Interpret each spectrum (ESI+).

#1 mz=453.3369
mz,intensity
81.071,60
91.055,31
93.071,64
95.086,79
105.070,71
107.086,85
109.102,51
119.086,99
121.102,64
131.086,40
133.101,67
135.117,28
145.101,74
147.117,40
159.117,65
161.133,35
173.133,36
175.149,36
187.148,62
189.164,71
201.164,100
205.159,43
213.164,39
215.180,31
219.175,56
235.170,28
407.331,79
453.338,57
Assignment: Ion formula C30H45O3+; adduct and structure open. Class: Prenol lipids. Collision energy 27.5.
Peaks:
- 81.071 C6H9+
- 91.055 C7H7+
- 93.071 C7H9+
- 95.086 C7H11+
- 105.070 C8H9+
- 107.086 C8H11+
- 109.102 C8H13+
- 119.086 C9H11+
- 121.102 C9H13+
- 131.086 C10H11+
- 133.101 C10H13+
- 135.117 C10H15+
- 145.101 C11H13+
- 147.117 C11H15+
- 159.117 C12H15+
- 161.133 C12H17+
- 173.133 C13H17+
- 175.149 C13H19+
- 187.148 C14H19+
- 189.164 C14H21+
- 201.164 C15H21+
- 205.159 C14H21O+
- 213.164 C16H21+
- 215.180 C16H23+
- 219.175 C15H23O+
- 235.170 C15H23O2+
- 407.331 C29H43O+ loss of CH2O2
- 453.338 C30H45O3+ (precursor)

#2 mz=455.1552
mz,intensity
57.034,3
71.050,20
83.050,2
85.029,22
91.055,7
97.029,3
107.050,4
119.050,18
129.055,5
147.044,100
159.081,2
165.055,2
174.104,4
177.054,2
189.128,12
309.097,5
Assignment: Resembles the [M+H]+ spectrum of 6-methoxy-7-[3,4,5-trihydroxy-6-[(3,4,5-trihydroxy-6-methyloxan-2-yl)oxymethyl]oxan-2-yl]oxychromen-2-one (COc1cc2ccc(=O)oc2cc1OC1OC(COC2OC(C)C(O)C(O)C2O)C(O)C(O)C1O, m/z 501.1603); the precursor differs by -CH2O2. Ion C21H27O11+, neutral C21H26O11. The link is tentative. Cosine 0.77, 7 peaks. Collision energy 27.5.
Peaks:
- 57.034 C3H5O+
- 71.050 C4H7O+
- 83.050 C5H7O+
- 85.029 C4H5O2+
- 91.055 C7H7+
- 119.050 C8H7O+
- 129.055 C6H9O3+
- 147.044 C9H7O2+
- 165.055 C9H9O3+
- 309.097 C15H17O7+

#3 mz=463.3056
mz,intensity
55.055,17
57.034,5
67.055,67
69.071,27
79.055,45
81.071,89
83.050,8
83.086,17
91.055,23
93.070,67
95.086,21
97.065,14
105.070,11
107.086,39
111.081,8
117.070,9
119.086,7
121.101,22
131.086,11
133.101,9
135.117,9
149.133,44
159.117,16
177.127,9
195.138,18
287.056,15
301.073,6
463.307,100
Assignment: Ion formula C27H43O6+; adduct and structure open. Collision energy 27.5.
Peaks:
- 55.055 C4H7+
- 57.034 C3H5O+
- 67.055 C5H7+
- 69.071 C5H9+
- 79.055 C6H7+
- 81.071 C6H9+
- 83.050 C5H7O+
- 83.086 C6H11+
- 91.055 C7H7+
- 93.070 C7H9+
- 95.086 C7H11+
- 97.065 C6H9O+
- 105.070 C8H9+
- 107.086 C8H11+
- 111.081 C7H11O+
- 117.070 C9H9+
- 119.086 C9H11+
- 121.101 C9H13+
- 131.086 C10H11+
- 133.101 C10H13+
- 135.117 C10H15+
- 149.133 C11H17+
- 159.117 C12H15+
- 177.127 C12H17O+
- 195.138 C12H19O2+
- 463.307 C27H43O6+ (precursor)

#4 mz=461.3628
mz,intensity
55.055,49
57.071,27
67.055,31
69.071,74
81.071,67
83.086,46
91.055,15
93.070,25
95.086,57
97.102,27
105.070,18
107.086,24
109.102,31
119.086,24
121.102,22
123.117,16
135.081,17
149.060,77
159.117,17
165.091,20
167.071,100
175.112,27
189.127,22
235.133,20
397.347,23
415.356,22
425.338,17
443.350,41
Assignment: Ion formula C29H49O4+; adduct and structure open. Collision energy 27.5.
Peaks:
- 55.055 C4H7+
- 57.071 C4H9+
- 67.055 C5H7+
- 69.071 C5H9+
- 81.071 C6H9+
- 83.086 C6H11+
- 91.055 C7H7+
- 93.070 C7H9+
- 95.086 C7H11+
- 97.102 C7H13+
- 105.070 C8H9+
- 107.086 C8H11+
- 109.102 C8H13+
- 119.086 C9H11+
- 121.102 C9H13+
- 123.117 C9H15+
- 135.081 C9H11O+
- 149.060 C9H9O2+
- 159.117 C12H15+
- 165.091 C10H13O2+
- 167.071 C9H11O3+
- 175.112 C12H15O+
- 189.127 C13H17O+
- 235.133 C14H19O3+
- 397.347 C28H45O+ loss of CH2O2 + H2O
Ranked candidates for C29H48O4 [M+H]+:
- Cc1c(O)c(C)c(C(=O)O)c2c1CCC(C)(CCCC(C)CCCC(C)CCCC(C)C)O2, p=6%
- Cc1c(C)c2c(c(C(=O)O)c1O)CCC(C)(CCCC(C)CCCC(C)CCCC(C)C)O2, p=4%
- not listed, p=90%

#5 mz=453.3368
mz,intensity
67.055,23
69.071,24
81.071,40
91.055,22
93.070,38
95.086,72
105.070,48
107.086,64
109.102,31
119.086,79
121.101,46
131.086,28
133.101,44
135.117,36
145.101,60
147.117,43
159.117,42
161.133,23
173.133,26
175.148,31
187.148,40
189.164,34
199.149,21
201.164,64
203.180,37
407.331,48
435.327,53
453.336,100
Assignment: Ion formula C30H45O3+; adduct and structure open. Class: Prenol lipids. Collision energy 27.5.
Peaks:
- 67.055 C5H7+
- 69.071 C5H9+
- 81.071 C6H9+
- 91.055 C7H7+
- 93.070 C7H9+
- 95.086 C7H11+
- 105.070 C8H9+
- 107.086 C8H11+
- 109.102 C8H13+
- 119.086 C9H11+
- 121.101 C9H13+
- 131.086 C10H11+
- 133.101 C10H13+
- 135.117 C10H15+
- 145.101 C11H13+
- 147.117 C11H15+
- 159.117 C12H15+
- 161.133 C12H17+
- 173.133 C13H17+
- 175.148 C13H19+
- 187.148 C14H19+
- 189.164 C14H21+
- 199.149 C15H19+
- 201.164 C15H21+
- 203.180 C15H23+
- 407.331 C29H43O+ loss of CH2O2
- 435.327 C30H43O2+ loss of H2O
- 453.336 C30H45O3+ (precursor)

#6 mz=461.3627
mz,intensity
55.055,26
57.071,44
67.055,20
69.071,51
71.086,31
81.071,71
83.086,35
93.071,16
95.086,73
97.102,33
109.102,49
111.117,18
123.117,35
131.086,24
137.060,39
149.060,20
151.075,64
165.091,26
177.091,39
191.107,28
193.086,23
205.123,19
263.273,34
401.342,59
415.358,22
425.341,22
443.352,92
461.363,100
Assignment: The ion is best explained as C29H49O4+. Collision energy 27.5.
Peaks:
- 55.055 C4H7+
- 57.071 C4H9+
- 67.055 C5H7+
- 69.071 C5H9+
- 71.086 C5H11+
- 81.071 C6H9+
- 83.086 C6H11+
- 93.071 C7H9+
- 95.086 C7H11+
- 97.102 C7H13+
- 109.102 C8H13+
- 111.117 C8H15+
- 123.117 C9H15+
- 131.086 C10H11+
- 137.060 C8H9O2+
- 149.060 C9H9O2+
- 151.075 C9H11O2+
- 165.091 C10H13O2+
- 177.091 C11H13O2+
- 191.107 C12H15O2+
- 193.086 C11H13O3+
- 205.123 C13H17O2+
- 263.273 C19H35+
- 401.342 C27H45O2+ loss of C2H4O2
- 415.358 C28H47O2+ loss of CH2O2
- 425.341 C29H45O2+ loss of 2 H2O
- 443.352 C29H47O3+ loss of H2O
- 461.363 C29H49O4+ (precursor)

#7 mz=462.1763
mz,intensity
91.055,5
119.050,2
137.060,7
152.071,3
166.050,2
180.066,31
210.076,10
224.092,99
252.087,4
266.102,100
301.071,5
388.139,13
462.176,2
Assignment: Ion formula C23H28NO9+; adduct and structure open. Collision energy 27.5.
Peaks:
- 91.055 C7H7+
- 137.060 C8H9O2+
- 180.066 C9H10NO3+
- 210.076 C10H12NO4+
- 224.092 C11H14NO4+
- 252.087 C12H14NO5+
- 266.102 C13H16NO5+
- 301.071 C16H13O6+
- 388.139 C20H22NO7+ loss of C3H6O2
- 462.176 C23H28NO9+ (precursor)

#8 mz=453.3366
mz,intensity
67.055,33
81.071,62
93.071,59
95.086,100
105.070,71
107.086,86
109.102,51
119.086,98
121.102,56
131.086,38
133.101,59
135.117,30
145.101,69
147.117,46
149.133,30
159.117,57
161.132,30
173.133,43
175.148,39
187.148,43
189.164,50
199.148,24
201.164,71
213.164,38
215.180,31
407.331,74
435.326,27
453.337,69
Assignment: Ion formula C30H45O3+; adduct and structure open. Class: Prenol lipids. Collision energy 27.5.
Peaks:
- 67.055 C5H7+
- 81.071 C6H9+
- 93.071 C7H9+
- 95.086 C7H11+
- 105.070 C8H9+
- 107.086 C8H11+
- 109.102 C8H13+
- 119.086 C9H11+
- 121.102 C9H13+
- 131.086 C10H11+
- 133.101 C10H13+
- 135.117 C10H15+
- 145.101 C11H13+
- 147.117 C11H15+
- 149.133 C11H17+
- 159.117 C12H15+
- 161.132 C12H17+
- 173.133 C13H17+
- 175.148 C13H19+
- 187.148 C14H19+
- 189.164 C14H21+
- 199.148 C15H19+
- 201.164 C15H21+
- 213.164 C16H21+
- 215.180 C16H23+
- 407.331 C29H43O+ loss of CH2O2
- 435.326 C30H43O2+ loss of H2O
- 453.337 C30H45O3+ (precursor)

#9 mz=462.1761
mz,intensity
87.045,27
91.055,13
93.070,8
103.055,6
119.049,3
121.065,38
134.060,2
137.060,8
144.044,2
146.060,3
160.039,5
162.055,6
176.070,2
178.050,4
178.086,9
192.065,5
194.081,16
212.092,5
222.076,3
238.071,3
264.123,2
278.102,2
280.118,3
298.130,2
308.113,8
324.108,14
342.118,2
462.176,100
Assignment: Ion formula C23H28NO9+; adduct and structure open. Collision energy 27.5.
Peaks:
- 87.045 C4H7O2+
- 91.055 C7H7+
- 93.070 C7H9+
- 103.055 C8H7+
- 119.049 C8H7O+
- 121.065 C8H9O+
- 134.060 C8H8NO+
- 137.060 C8H9O2+
- 144.044 C9H6NO+
- 146.060 C9H8NO+
- 160.039 C9H6NO2+
- 162.055 C9H8NO2+
- 176.070 C10H10NO2+
- 178.050 C9H8NO3+
- 178.086 C10H12NO2+
- 192.065 C10H10NO3+
- 194.081 C10H12NO3+
- 212.092 C10H14NO4+
- 222.076 C11H12NO4+
- 238.071 C11H12NO5+
- 264.123 C14H18NO4+
- 278.102 C14H16NO5+
- 280.118 C14H18NO5+
- 298.130 C14H20NO6+
- 308.113 C15H18NO6+
- 324.108 C15H18NO7+
- 342.118 C15H20NO8+
- 462.176 C23H28NO9+ (precursor)

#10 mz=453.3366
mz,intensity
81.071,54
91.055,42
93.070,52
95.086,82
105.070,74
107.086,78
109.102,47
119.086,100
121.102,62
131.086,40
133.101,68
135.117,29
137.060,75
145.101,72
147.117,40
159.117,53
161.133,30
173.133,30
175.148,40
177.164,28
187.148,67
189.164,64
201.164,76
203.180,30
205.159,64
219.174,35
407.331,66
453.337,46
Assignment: Ion formula C30H45O3+; adduct and structure open. Class: Prenol lipids. Collision energy 27.5.
Peaks:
- 81.071 C6H9+
- 91.055 C7H7+
- 93.070 C7H9+
- 95.086 C7H11+
- 105.070 C8H9+
- 107.086 C8H11+
- 109.102 C8H13+
- 119.086 C9H11+
- 121.102 C9H13+
- 131.086 C10H11+
- 133.101 C10H13+
- 135.117 C10H15+
- 137.060 C8H9O2+
- 145.101 C11H13+
- 147.117 C11H15+
- 159.117 C12H15+
- 161.133 C12H17+
- 173.133 C13H17+
- 175.148 C13H19+
- 177.164 C13H21+
- 187.148 C14H19+
- 189.164 C14H21+
- 201.164 C15H21+
- 203.180 C15H23+
- 205.159 C14H21O+
- 219.174 C15H23O+
- 407.331 C29H43O+ loss of CH2O2
- 453.337 C30H45O3+ (precursor)

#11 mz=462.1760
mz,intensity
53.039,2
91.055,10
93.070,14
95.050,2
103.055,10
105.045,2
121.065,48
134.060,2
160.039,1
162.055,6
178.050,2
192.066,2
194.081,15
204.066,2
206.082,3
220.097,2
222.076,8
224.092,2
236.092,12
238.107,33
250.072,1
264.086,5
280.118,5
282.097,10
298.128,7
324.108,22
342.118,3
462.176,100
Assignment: Ion formula C23H28NO9+; adduct and structure open. Collision energy 27.5.
Peaks:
- 53.039 C4H5+
- 91.055 C7H7+
- 93.070 C7H9+
- 95.050 C6H7O+
- 103.055 C8H7+
- 121.065 C8H9O+
- 162.055 C9H8NO2+
- 178.050 C9H8NO3+
- 192.066 C10H10NO3+
- 194.081 C10H12NO3+
- 204.066 C11H10NO3+
- 206.082 C11H12NO3+
- 220.097 C12H14NO3+
- 222.076 C11H12NO4+
- 224.092 C11H14NO4+
- 236.092 C12H14NO4+
- 238.107 C12H16NO4+
- 264.086 C13H14NO5+
- 280.118 C14H18NO5+
- 282.097 C13H16NO6+
- 298.128 C14H20NO6+
- 324.108 C15H18NO7+
- 342.118 C15H20NO8+
- 462.176 C23H28NO9+ (precursor)

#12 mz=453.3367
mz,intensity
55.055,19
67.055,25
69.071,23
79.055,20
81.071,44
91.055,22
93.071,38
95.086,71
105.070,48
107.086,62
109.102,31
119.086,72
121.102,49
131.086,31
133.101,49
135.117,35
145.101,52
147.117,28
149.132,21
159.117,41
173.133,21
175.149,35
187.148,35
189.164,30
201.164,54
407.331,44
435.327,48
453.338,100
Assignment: Ion formula C30H45O3+; adduct and structure open. Class: Prenol lipids. Collision energy 27.5.
Peaks:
- 55.055 C4H7+
- 67.055 C5H7+
- 69.071 C5H9+
- 79.055 C6H7+
- 81.071 C6H9+
- 91.055 C7H7+
- 93.071 C7H9+
- 95.086 C7H11+
- 105.070 C8H9+
- 107.086 C8H11+
- 109.102 C8H13+
- 119.086 C9H11+
- 121.102 C9H13+
- 131.086 C10H11+
- 133.101 C10H13+
- 135.117 C10H15+
- 145.101 C11H13+
- 147.117 C11H15+
- 149.132 C11H17+
- 159.117 C12H15+
- 173.133 C13H17+
- 175.149 C13H19+
- 187.148 C14H19+
- 189.164 C14H21+
- 201.164 C15H21+
- 407.331 C29H43O+ loss of CH2O2
- 435.327 C30H43O2+ loss of H2O
- 453.338 C30H45O3+ (precursor)

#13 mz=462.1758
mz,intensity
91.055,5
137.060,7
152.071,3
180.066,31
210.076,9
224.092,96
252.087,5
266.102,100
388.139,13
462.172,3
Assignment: Likely formula C23H27NO9 ([M+H]+, ion C23H28NO9+). Collision energy 27.5.
Peaks:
- 91.055 C7H7+
- 137.060 C8H9O2+
- 180.066 C9H10NO3+
- 210.076 C10H12NO4+
- 224.092 C11H14NO4+
- 252.087 C12H14NO5+
- 266.102 C13H16NO5+
- 388.139 C20H22NO7+ loss of C3H6O2
- 462.172 C23H28NO9+ (precursor)

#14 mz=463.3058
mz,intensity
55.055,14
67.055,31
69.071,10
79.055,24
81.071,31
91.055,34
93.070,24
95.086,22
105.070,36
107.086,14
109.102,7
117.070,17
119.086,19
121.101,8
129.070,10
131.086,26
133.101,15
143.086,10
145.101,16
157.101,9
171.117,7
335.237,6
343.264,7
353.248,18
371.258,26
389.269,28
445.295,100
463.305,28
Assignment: Ion formula C27H43O6+; adduct and structure open. Collision energy 27.5.
Peaks:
- 55.055 C4H7+
- 67.055 C5H7+
- 69.071 C5H9+
- 79.055 C6H7+
- 81.071 C6H9+
- 91.055 C7H7+
- 93.070 C7H9+
- 95.086 C7H11+
- 105.070 C8H9+
- 107.086 C8H11+
- 109.102 C8H13+
- 117.070 C9H9+
- 119.086 C9H11+
- 121.101 C9H13+
- 129.070 C10H9+
- 131.086 C10H11+
- 133.101 C10H13+
- 143.086 C11H11+
- 145.101 C11H13+
- 157.101 C12H13+
- 171.117 C13H15+
- 335.237 C24H31O+
- 343.264 C23H35O2+
- 353.248 C24H33O2+
- 371.258 C24H35O3+ loss of C3H8O3
- 389.269 C24H37O4+ loss of C3H6O2
- 445.295 C27H41O5+ loss of H2O
- 463.305 C27H43O6+ (precursor)

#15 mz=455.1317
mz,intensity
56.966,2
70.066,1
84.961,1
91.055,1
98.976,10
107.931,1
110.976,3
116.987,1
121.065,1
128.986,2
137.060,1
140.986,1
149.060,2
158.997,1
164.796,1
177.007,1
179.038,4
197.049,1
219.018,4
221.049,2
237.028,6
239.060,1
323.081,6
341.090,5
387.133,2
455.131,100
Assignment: Not annotated. Collision energy 27.5.

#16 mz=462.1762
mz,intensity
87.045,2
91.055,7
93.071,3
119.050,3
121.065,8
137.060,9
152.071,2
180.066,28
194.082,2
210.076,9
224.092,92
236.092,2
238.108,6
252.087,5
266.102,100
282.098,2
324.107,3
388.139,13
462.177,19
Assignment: Likely formula C23H27NO9 ([M+H]+, ion C23H28NO9+). Collision energy 27.5.
Peaks:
- 91.055 C7H7+
- 121.065 C8H9O+
- 137.060 C8H9O2+
- 180.066 C9H10NO3+
- 210.076 C10H12NO4+
- 224.092 C11H14NO4+
- 238.108 C12H16NO4+
- 252.087 C12H14NO5+
- 266.102 C13H16NO5+
- 388.139 C20H22NO7+ loss of C3H6O2
- 462.177 C23H28NO9+ (precursor)

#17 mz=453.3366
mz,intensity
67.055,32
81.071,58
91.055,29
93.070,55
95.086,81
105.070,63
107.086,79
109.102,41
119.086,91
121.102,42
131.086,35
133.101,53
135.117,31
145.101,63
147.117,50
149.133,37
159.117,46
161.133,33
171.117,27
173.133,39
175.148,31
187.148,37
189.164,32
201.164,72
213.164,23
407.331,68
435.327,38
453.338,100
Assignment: Ion formula C30H45O3+; adduct and structure open. Class: Prenol lipids. Collision energy 27.5.
Peaks:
- 67.055 C5H7+
- 81.071 C6H9+
- 91.055 C7H7+
- 93.070 C7H9+
- 95.086 C7H11+
- 105.070 C8H9+
- 107.086 C8H11+
- 109.102 C8H13+
- 119.086 C9H11+
- 121.102 C9H13+
- 131.086 C10H11+
- 133.101 C10H13+
- 135.117 C10H15+
- 145.101 C11H13+
- 147.117 C11H15+
- 149.133 C11H17+
- 159.117 C12H15+
- 161.133 C12H17+
- 171.117 C13H15+
- 173.133 C13H17+
- 175.148 C13H19+
- 187.148 C14H19+
- 189.164 C14H21+
- 201.164 C15H21+
- 213.164 C16H21+
- 407.331 C29H43O+ loss of CH2O2
- 435.327 C30H43O2+ loss of H2O
- 453.338 C30H45O3+ (precursor)

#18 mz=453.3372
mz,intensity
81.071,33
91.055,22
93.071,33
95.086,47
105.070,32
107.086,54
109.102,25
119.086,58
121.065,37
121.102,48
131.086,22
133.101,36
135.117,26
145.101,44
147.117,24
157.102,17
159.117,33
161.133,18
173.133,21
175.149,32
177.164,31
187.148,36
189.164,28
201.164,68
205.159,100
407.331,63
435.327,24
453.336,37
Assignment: Ion formula C30H45O3+; adduct and structure open. Class: Prenol lipids. Collision energy 27.5.
Peaks:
- 81.071 C6H9+
- 91.055 C7H7+
- 93.071 C7H9+
- 95.086 C7H11+
- 105.070 C8H9+
- 107.086 C8H11+
- 109.102 C8H13+
- 119.086 C9H11+
- 121.065 C8H9O+
- 121.102 C9H13+
- 131.086 C10H11+
- 133.101 C10H13+
- 135.117 C10H15+
- 145.101 C11H13+
- 147.117 C11H15+
- 157.102 C12H13+
- 159.117 C12H15+
- 161.133 C12H17+
- 173.133 C13H17+
- 175.149 C13H19+
- 177.164 C13H21+
- 187.148 C14H19+
- 189.164 C14H21+
- 201.164 C15H21+
- 205.159 C14H21O+
- 407.331 C29H43O+ loss of CH2O2
- 435.327 C30H43O2+ loss of H2O
- 453.336 C30H45O3+ (precursor)

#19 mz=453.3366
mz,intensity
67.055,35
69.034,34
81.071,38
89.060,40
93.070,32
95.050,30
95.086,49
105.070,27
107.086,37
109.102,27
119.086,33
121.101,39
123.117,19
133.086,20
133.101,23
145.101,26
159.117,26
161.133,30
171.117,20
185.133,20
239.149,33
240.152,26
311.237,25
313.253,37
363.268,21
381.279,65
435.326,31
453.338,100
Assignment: Ion formula C30H45O3+; adduct and structure open. Collision energy 27.5.
Peaks:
- 67.055 C5H7+
- 69.034 C4H5O+
- 81.071 C6H9+
- 93.070 C7H9+
- 95.050 C6H7O+
- 95.086 C7H11+
- 105.070 C8H9+
- 107.086 C8H11+
- 109.102 C8H13+
- 119.086 C9H11+
- 121.101 C9H13+
- 123.117 C9H15+
- 133.101 C10H13+
- 145.101 C11H13+
- 159.117 C12H15+
- 161.133 C12H17+
- 171.117 C13H15+
- 185.133 C14H17+
- 240.152 C17H20O+•
- 311.237 C22H31O+
- 313.253 C22H33O+
- 363.268 C26H35O+ loss of C4H10O2
- 381.279 C26H37O2+ loss of C4H8O
- 435.326 C30H43O2+ loss of H2O
- 453.338 C30H45O3+ (precursor)

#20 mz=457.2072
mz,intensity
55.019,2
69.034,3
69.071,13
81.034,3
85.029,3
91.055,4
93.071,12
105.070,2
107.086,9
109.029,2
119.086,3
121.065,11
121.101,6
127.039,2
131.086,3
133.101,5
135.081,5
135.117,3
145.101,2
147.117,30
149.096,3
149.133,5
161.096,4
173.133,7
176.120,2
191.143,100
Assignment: Ion formula C22H33O10+; adduct and structure open. Collision energy 27.5.
Peaks:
- 69.071 C5H9+
- 91.055 C7H7+
- 93.071 C7H9+
- 107.086 C8H11+
- 121.065 C8H9O+
- 121.101 C9H13+
- 133.101 C10H13+
- 135.081 C9H11O+
- 147.117 C11H15+
- 149.133 C11H17+
- 161.096 C11H13O+
- 173.133 C13H17+
- 191.143 C13H19O+

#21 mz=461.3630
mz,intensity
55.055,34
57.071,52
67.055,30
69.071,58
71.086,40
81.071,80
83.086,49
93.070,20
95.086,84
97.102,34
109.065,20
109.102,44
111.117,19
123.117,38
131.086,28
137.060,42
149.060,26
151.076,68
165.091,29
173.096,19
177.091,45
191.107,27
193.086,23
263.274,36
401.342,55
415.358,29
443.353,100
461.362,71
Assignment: Ion formula C29H49O4+; adduct and structure open. Collision energy 27.5.
Peaks:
- 55.055 C4H7+
- 57.071 C4H9+
- 67.055 C5H7+
- 69.071 C5H9+
- 71.086 C5H11+
- 81.071 C6H9+
- 83.086 C6H11+
- 93.070 C7H9+
- 95.086 C7H11+
- 97.102 C7H13+
- 109.065 C7H9O+
- 109.102 C8H13+
- 111.117 C8H15+
- 123.117 C9H15+
- 131.086 C10H11+
- 137.060 C8H9O2+
- 149.060 C9H9O2+
- 151.076 C9H11O2+
- 165.091 C10H13O2+
- 173.096 C12H13O+
- 177.091 C11H13O2+
- 191.107 C12H15O2+
- 193.086 C11H13O3+
- 263.274 C19H35+
- 401.342 C27H45O2+ loss of C2H4O2
- 415.358 C28H47O2+ loss of CH2O2
- 443.353 C29H47O3+ loss of H2O
- 461.362 C29H49O4+ (precursor)

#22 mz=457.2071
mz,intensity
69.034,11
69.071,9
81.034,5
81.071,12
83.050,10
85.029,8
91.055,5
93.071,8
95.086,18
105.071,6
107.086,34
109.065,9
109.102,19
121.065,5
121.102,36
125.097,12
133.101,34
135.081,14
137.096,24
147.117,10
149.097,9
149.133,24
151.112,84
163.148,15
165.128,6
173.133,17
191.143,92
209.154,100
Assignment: Ion formula C22H33O10+; adduct and structure open. Collision energy 27.5.
Peaks:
- 69.034 C4H5O+
- 69.071 C5H9+
- 81.034 C5H5O+
- 81.071 C6H9+
- 83.050 C5H7O+
- 85.029 C4H5O2+
- 91.055 C7H7+
- 93.071 C7H9+
- 95.086 C7H11+
- 105.071 C8H9+
- 107.086 C8H11+
- 109.065 C7H9O+
- 109.102 C8H13+
- 121.065 C8H9O+
- 121.102 C9H13+
- 125.097 C8H13O+
- 133.101 C10H13+
- 135.081 C9H11O+
- 137.096 C9H13O+
- 147.117 C11H15+
- 149.097 C10H13O+
- 149.133 C11H17+
- 151.112 C10H15O+
- 163.148 C12H19+
- 165.128 C11H17O+
- 173.133 C13H17+
- 191.143 C13H19O+
- 209.154 C13H21O2+

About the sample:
Source given for the study: Osmanthus fragrans
Instrument: Q Exactive
Title: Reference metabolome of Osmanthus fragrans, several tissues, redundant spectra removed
